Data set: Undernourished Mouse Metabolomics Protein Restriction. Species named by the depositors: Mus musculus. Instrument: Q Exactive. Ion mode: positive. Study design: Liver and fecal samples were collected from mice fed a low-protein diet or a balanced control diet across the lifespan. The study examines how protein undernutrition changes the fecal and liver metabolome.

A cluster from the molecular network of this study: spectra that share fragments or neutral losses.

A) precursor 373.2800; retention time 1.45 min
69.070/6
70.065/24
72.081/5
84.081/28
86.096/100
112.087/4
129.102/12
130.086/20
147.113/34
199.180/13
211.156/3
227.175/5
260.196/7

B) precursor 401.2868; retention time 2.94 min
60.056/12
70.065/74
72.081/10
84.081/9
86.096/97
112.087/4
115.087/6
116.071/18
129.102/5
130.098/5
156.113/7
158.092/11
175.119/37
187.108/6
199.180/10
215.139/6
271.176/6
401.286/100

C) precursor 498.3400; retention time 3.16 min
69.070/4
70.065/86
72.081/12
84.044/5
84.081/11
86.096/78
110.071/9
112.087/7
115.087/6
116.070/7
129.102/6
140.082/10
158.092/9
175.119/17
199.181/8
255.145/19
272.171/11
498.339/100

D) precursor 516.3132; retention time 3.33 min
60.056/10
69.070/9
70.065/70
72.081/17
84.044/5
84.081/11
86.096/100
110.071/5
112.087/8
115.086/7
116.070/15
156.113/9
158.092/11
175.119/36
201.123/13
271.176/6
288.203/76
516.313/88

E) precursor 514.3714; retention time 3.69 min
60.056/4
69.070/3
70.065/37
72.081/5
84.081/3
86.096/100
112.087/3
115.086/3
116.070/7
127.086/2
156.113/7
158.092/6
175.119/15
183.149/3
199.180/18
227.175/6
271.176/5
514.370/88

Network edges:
B to E: +113.085, +C6H11NO
B to D: +115.026, +C4H5NO3
A to B: +28.007, +N2
B to C: +97.053, +C5H7NO

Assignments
B: [M+H]+ of C18H36N6O4: isoleucylleucylarginine, CCC(C)C(N)C(=O)NC(CC(C)C)C(=O)NC(CCCN=C(N)N)C(=O)O, or an isomer much like it. Class: Polypeptides. Estimated probability 0.97.
E: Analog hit: leucylisoleucylarginine | CCC(C)C(NC(=O)C(N)CC(C)C)C(=O)NC(CCCN=C(N)N)C(=O)O | [M+H]+ | delta +113.0841 | +C6H11NO. 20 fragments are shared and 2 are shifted. Ion C24H48N7O5+, neutral C24H47N7O5. Suggests a leucine or isoleucine residue added. The link is tentative.
D: Likely formula C22H41N7O7 ([M+H]+, ion C22H42N7O7+). Class: Polypeptides.
A: isoleucylisoleucyllysine, C18H36N4O4, [M+H]+, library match (level 2). SMILES CCC(C)C(N)C(=O)NC(C(=O)NC(CCCCN)C(=O)O)C(C)CC Regioisomers cannot be ruled out by MS2.
C: The ion is C23H44N7O5+. Class: Polypeptides.
